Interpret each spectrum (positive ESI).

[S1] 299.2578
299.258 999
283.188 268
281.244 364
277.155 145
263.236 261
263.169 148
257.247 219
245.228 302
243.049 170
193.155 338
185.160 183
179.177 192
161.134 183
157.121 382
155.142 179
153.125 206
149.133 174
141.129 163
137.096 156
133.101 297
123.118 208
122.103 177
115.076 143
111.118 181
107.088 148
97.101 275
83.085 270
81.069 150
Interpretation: Composition C18H35O3+; not identified further. Retention 5.7 min.
Assigned peaks: 299.258 = C18H35O3+ precursor; 263.236 = C18H31O+ (2 H2O lost); 257.247 = C16H33O2+ (C2H2O lost); 245.228 = C18H29+ (3 H2O lost); 161.134 = C12H17+; 157.121 = C9H17O2+; 155.142 = C10H19O+; 149.133 = C11H17+; 141.129 = C9H17O+; 137.096 = C9H13O+; 133.101 = C10H13+; 123.118 = C9H15+; 115.076 = C6H11O2+; 111.118 = C8H15+; 97.101 = C7H13+; 83.085 = C6H11+; 81.069 = C6H9+

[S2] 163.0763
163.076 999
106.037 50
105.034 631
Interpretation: Composition C10H11O2+; not identified further. Retention 6.2 min.
Assigned peaks: 163.076 = C10H11O2+ precursor; 105.034 = C7H5O+ (C3H6O lost)
Structure candidates, most likely first: Allyl benzoate, C=CCOC(=O)c1ccccc1 as [M+H]+ 30%; Benzoylacetone, CC(=O)CC(=O)c1ccccc1 as [M+H]+ 11%; 3-hydroxypropyl benzoate, O=C(OCCCO)c1ccccc1 as [M+H-H2O]+ 6%; something else 53%

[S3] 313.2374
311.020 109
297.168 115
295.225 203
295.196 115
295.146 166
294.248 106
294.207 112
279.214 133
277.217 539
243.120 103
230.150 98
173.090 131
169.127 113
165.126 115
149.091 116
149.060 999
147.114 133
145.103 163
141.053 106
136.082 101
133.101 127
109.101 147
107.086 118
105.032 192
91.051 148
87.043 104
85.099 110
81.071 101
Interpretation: Composition C18H33O4+; not identified further. Retention 4.3 min.
Assigned peaks: 295.225 = C18H31O3+ (H2O lost); 277.217 = C18H29O2+ (2 H2O lost); 165.126 = C11H17O+; 149.060 = C9H9O2+; 141.053 = C7H9O3+; 133.101 = C10H13+; 109.101 = C8H13+; 107.086 = C8H11+; 105.032 = C7H5O+; 87.043 = C4H7O2+; 81.071 = C6H9+

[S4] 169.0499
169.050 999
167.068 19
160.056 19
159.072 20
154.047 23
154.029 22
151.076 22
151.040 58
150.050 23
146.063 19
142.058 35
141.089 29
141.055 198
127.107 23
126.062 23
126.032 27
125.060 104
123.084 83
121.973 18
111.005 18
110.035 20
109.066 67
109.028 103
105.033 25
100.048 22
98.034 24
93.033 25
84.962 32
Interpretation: Composition C8H9O4+; not identified further. Retention 2.1 min.
Assigned peaks: 169.050 = C8H9O4+ precursor; 151.040 = C8H7O3+ (H2O lost); 141.055 = C7H9O3+ (CO lost); 125.060 = C7H9O2+ (CO2 lost); 109.028 = C6H5O2+ (C2H4O2 lost); 105.033 = C7H5O+ (CH2O2 + H2O lost); 93.033 = C6H5O+ (C2H4O3 lost)

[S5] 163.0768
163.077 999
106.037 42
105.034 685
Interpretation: Composition C10H11O2+; not identified further. May be an in-source fragment. Retention 6.0 min.
Assigned peaks: 163.077 = C10H11O2+ precursor; 105.034 = C7H5O+ (C3H6O lost)

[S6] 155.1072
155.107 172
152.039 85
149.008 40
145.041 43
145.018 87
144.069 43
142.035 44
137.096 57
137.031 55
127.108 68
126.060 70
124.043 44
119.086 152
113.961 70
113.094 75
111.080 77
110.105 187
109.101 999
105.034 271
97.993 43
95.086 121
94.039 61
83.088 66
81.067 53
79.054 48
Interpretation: Composition C9H15O2+; not identified further. Retention 3.4 min.
Assigned peaks: 155.107 = C9H15O2+ precursor; 137.096 = C9H13O+ (H2O lost); 119.086 = C9H11+ (2 H2O lost); 111.080 = C7H11O+ (C2H4O lost); 109.101 = C8H13+ (CH2O2 lost); 95.086 = C7H11+ (C2H4O2 lost); 79.054 = C6H7+ (C3H8O2 lost)

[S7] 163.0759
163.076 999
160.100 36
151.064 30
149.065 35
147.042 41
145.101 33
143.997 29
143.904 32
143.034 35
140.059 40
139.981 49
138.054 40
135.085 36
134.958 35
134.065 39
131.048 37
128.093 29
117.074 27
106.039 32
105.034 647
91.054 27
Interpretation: C10H11O2+; most likely C10H10O2 as [M+H]+. No structure assigned. Retention 4.1 min.
Assigned peaks: 163.076 = C10H11O2+ precursor; 131.048 = C9H7O+ (CH4O lost); 105.034 = C7H5O+ (C3H6O lost); 91.054 = C7H7+ (C3H4O2 lost)
Structure candidates for C10H10O2 [M+H]+, most likely first: Benzoylacetone, CC(=O)CC(=O)c1ccccc1 24%; 3-methyl-2,4-benzodioxepine, CC1OC=c2ccccc2=CO1 19%; Allyl benzoate, C=CCOC(=O)c1ccccc1 14%; something else 43%

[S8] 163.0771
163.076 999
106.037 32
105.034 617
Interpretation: Composition C10H11O2+; not identified further. May be an in-source fragment. Retention 6.1 min.
Assigned peaks: 163.076 = C10H11O2+ precursor; 105.034 = C7H5O+ (C3H6O lost)

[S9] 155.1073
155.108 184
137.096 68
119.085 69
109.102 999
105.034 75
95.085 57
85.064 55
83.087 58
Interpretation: C9H15O2+; most likely C9H14O2 as [M+H]+. No structure assigned. Retention 3.4 min.
Assigned peaks: 155.108 = C9H15O2+ precursor; 137.096 = C9H13O+ (H2O lost); 119.085 = C9H11+ (2 H2O lost); 109.102 = C8H13+ (CH2O2 lost); 95.085 = C7H11+ (C2H4O2 lost); 85.064 = C5H9O+ (C4H6O lost); 83.087 = C6H11+ (C3H4O2 lost)
Structure candidates for C9H14O2 [M+H]+, most likely first: 2-nonen-4-olide, CCCCCC1C=CC(=O)O1 43%; 2-butan-2-yl-2,3-dihydropyran-6-one, CCC(C)C1CC=CC(=O)O1 5%; 2-butyl-3-methyl-2H-furan-5-one, CCCCC1OC(=O)C=C1C 3%; something else 49%

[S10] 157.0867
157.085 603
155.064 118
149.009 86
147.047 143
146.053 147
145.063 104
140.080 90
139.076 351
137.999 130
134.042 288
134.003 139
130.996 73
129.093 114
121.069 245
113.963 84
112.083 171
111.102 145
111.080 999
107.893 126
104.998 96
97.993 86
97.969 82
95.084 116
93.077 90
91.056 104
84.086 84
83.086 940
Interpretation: Composition C8H13O3+; not identified further. Retention 2.7 min.
Assigned peaks: 157.085 = C8H13O3+ precursor; 139.076 = C8H11O2+ (H2O lost); 111.080 = C7H11O+ (CH2O2 lost); 95.084 = C7H11+ (CH2O3 lost); 83.086 = C6H11+ (C2H2O3 lost)

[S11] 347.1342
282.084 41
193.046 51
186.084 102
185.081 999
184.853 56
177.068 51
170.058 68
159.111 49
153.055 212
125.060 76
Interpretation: C15H23O9+; most likely C15H22O9 as [M+H]+. No structure assigned. Retention 2.0 min.
Assigned peaks: 185.081 = C9H13O4+; 153.055 = C8H9O3+; 125.060 = C7H9O2+

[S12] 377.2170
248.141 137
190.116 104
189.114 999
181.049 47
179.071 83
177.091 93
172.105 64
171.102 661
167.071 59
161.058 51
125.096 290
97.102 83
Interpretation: Composition C18H33O8+; not identified further. Retention 3.2 min.
Assigned peaks: 189.114 = C9H17O4+; 181.049 = C9H9O4+; 179.071 = C10H11O3+; 177.091 = C11H13O2+; 171.102 = C9H15O3+; 167.071 = C9H11O3+; 125.096 = C8H13O+; 97.102 = C7H13+

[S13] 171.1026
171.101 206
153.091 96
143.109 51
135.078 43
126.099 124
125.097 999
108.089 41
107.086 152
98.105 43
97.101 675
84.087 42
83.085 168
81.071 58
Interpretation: Composition C9H15O3+; not identified further. Retention 3.2 min.
Assigned peaks: 171.101 = C9H15O3+ precursor; 153.091 = C9H13O2+ (H2O lost); 125.097 = C8H13O+ (CH2O2 lost); 107.086 = C8H11+ (CH2O2 + H2O lost); 97.101 = C7H13+ (C2H2O3 lost); 83.085 = C6H11+ (C3H4O3 lost); 81.071 = C6H9+ (C3H6O3 lost)

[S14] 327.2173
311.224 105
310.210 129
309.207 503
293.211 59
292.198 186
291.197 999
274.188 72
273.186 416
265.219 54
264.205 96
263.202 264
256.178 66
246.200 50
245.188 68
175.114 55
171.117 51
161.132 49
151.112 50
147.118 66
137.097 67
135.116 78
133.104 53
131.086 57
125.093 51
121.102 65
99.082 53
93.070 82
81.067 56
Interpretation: Composition C18H31O5+; not identified further. Retention 4.9 min.
Assigned peaks: 309.207 = C18H29O4+ (H2O lost); 291.197 = C18H27O3+ (2 H2O lost); 273.186 = C18H25O2+ (3 H2O lost); 265.219 = C17H29O2+ (CH2O3 lost); 263.202 = C17H27O2+ (CH2O2 + H2O lost); 171.117 = C13H15+; 161.132 = C12H17+; 151.112 = C10H15O+; 147.118 = C11H15+; 137.097 = C9H13O+; 135.116 = C10H15+; 131.086 = C10H11+; 121.102 = C9H13+; 93.070 = C7H9+

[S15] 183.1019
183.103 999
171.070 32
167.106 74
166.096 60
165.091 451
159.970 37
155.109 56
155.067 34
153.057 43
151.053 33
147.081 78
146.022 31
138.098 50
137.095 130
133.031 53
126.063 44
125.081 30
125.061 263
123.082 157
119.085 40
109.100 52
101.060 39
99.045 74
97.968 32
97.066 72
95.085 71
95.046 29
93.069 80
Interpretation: Composition C10H15O3+; not identified further. Retention 2.2 min.
Assigned peaks: 183.103 = C10H15O3+ precursor; 165.091 = C10H13O2+ (H2O lost); 147.081 = C10H11O+ (2 H2O lost); 137.095 = C9H13O+ (CH2O2 lost); 125.061 = C7H9O2+ (C3H6O lost); 123.082 = C8H11O+ (C2H4O2 lost); 119.085 = C9H11+ (CH2O2 + H2O lost); 109.100 = C8H13+ (C2H2O3 lost); 101.060 = C5H9O2+ (C5H6O lost); 99.045 = C5H7O2+ (C5H8O lost); 97.066 = C6H9O+ (C4H6O2 lost); 95.085 = C7H11+ (C3H4O3 lost); 93.069 = C7H9+ (C3H6O3 lost)

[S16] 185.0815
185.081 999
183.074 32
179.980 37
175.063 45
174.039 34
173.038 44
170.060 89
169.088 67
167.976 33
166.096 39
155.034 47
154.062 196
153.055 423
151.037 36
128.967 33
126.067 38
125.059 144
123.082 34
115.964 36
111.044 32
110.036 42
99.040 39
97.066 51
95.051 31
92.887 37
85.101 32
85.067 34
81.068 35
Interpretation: Composition C9H13O4+; not identified further. Retention 2.3 min.
Assigned peaks: 185.081 = C9H13O4+ precursor; 155.034 = C7H7O4+ (C2H6 lost); 153.055 = C8H9O3+ (CH4O lost); 125.059 = C7H9O2+ (C2H4O2 lost); 111.044 = C6H7O2+ (C3H6O2 lost); 97.066 = C6H9O+ (C3H4O3 lost); 85.101 = C6H13+ (C3O4 lost); 81.068 = C6H9+
Structure candidates for C9H12O4 [M+H]+, most likely first: 3,4,5-Trimethoxyphenol, COc1cc(O)cc(OC)c1OC 25%; 2,4,5-trimethoxyphenol, COc1cc(OC)c(OC)cc1O 9%; something else 66%

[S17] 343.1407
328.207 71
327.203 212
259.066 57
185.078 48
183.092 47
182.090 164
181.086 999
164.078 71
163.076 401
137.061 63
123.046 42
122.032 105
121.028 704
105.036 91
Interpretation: C16H23O8+; most likely C16H22O8 as [M+H]+. No structure assigned. Retention 2.3 min.
Assigned peaks: 181.086 = C10H13O3+; 163.076 = C10H11O2+; 137.061 = C8H9O2+; 121.028 = C7H5O2+
Structure candidates for C16H22O8 [M+H]+, most likely first: CC(CC(=O)c1ccc(O)cc1)OC1OC(CO)C(O)C(O)C1O 33%; CC(O)CC(=O)c1ccc(OC2OC(CO)C(O)C(O)C2O)cc1 (in silico) 3%; something else 64%

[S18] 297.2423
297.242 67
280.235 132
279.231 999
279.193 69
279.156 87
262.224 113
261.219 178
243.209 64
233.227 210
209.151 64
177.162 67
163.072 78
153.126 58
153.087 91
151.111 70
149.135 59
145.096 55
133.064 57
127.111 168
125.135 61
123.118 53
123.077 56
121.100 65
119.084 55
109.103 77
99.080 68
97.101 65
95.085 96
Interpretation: Composition C18H33O3+; not identified further. Retention 5.0 min.
Assigned peaks: 297.242 = C18H33O3+ precursor; 279.231 = C18H31O2+ (H2O lost); 261.219 = C18H29O+ (2 H2O lost); 243.209 = C18H27+ (3 H2O lost); 233.227 = C17H29+ (CH2O2 + H2O lost); 153.126 = C10H17O+; 151.111 = C10H15O+; 133.064 = C9H9O+; 127.111 = C8H15O+; 123.118 = C9H15+; 121.100 = C9H13+; 119.084 = C9H11+; 99.080 = C6H11O+; 97.101 = C7H13+; 95.085 = C7H11+

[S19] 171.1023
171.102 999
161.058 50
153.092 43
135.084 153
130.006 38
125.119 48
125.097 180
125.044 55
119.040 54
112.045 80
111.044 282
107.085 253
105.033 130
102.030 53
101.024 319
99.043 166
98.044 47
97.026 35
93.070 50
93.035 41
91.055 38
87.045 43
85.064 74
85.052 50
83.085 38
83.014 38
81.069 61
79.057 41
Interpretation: Composition C9H15O3+; not identified further. Retention 4.2 min.
Assigned peaks: 171.102 = C9H15O3+ precursor; 153.092 = C9H13O2+ (H2O lost); 125.097 = C8H13O+ (CH2O2 lost); 111.044 = C6H7O2+ (C3H8O lost); 107.085 = C8H11+ (CH2O2 + H2O lost); 105.033 = C7H5O+ (C2H10O2 lost); 101.024 = C4H5O3+ (C5H10 lost); 99.043 = C5H7O2+ (C4H8O lost); 93.070 = C7H9+ (C2H6O3 lost); 91.055 = C7H7+ (C2H8O3 lost); 87.045 = C4H7O2+ (C5H8O lost); 85.064 = C5H9O+ (C4H6O2 lost); 83.085 = C6H11+ (C3H4O3 lost); 83.014 = C4H3O2+ (C5H12O lost); 81.069 = C6H9+ (C3H6O3 lost)

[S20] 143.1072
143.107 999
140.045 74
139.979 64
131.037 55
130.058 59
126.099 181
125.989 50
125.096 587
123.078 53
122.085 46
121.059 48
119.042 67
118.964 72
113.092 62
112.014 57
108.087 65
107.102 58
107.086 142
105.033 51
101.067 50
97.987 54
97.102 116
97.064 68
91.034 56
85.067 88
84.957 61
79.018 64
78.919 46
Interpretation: Composition C8H15O2+; not identified further. Retention 1.6 min.
Assigned peaks: 143.107 = C8H15O2+ precursor; 125.096 = C8H13O+ (H2O lost); 107.086 = C8H11+ (2 H2O lost); 97.102 = C7H13+ (CH2O2 lost); 97.064 = C6H9O+ (C2H6O lost)
Structure candidates for C8H14O2 [M+H]+, most likely first: CCCC1CCCC(=O)O1 24%; 3,4-diethyloxolan-2-one, CCC1COC(=O)C1CC 4%; [(4R)-4-methyl-6-methylideneoxan-2-yl]methanol, C=C1CC(C)CC(CO)O1 4%; something else 68%

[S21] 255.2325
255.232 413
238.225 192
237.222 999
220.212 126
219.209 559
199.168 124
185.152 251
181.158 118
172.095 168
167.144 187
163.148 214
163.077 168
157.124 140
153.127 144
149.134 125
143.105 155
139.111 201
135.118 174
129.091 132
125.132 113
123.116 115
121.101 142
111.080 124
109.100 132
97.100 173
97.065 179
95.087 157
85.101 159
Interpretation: Composition C16H31O2+; not identified further. Retention 5.9 min.
Assigned peaks: 255.232 = C16H31O2+ precursor; 237.222 = C16H29O+ (H2O lost); 219.209 = C16H27+ (2 H2O lost); 199.168 = C12H23O2+ (C4H8 lost); 181.158 = C12H21O+ (C4H10O lost); 167.144 = C11H19O+ (C5H12O lost); 157.124 = C9H17O2+ (C7H14 lost); 153.127 = C10H17O+; 139.111 = C9H15O+; 135.118 = C10H15+; 129.091 = C7H13O2+; 125.132 = C9H17+; 123.116 = C9H15+; 121.101 = C9H13+; 111.080 = C7H11O+; 109.100 = C8H13+; 97.065 = C6H9O+; 95.087 = C7H11+; 85.101 = C6H13+

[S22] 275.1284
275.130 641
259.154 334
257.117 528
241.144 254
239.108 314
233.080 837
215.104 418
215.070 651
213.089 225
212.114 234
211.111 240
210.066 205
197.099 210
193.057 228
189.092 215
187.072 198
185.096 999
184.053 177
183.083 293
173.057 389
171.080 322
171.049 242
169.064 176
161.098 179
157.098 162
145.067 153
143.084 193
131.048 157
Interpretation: Composition C16H19O4+; not identified further. Retention 2.6 min.
Assigned peaks: 275.130 = C16H19O4+ precursor; 257.117 = C16H17O3+ (H2O lost); 239.108 = C16H15O2+ (2 H2O lost); 233.080 = C13H13O4+ (C3H6 lost); 215.070 = C13H11O3+ (C3H8O lost); 211.111 = C15H15O+ (CH2O2 + H2O lost); 189.092 = C12H13O2+ (C4H6O2 lost); 185.096 = C13H13O+ (C3H6O3 lost); 171.080 = C12H11O+; 169.064 = C12H9O+; 161.098 = C11H13O+; 143.084 = C11H11+; 131.048 = C9H7O+

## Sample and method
Organism: Homo sapiens
Instrument: maXis (Bruker Daltonics maXis series)
Preparation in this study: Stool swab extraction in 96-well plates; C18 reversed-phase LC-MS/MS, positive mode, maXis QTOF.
Material: human stool
Study: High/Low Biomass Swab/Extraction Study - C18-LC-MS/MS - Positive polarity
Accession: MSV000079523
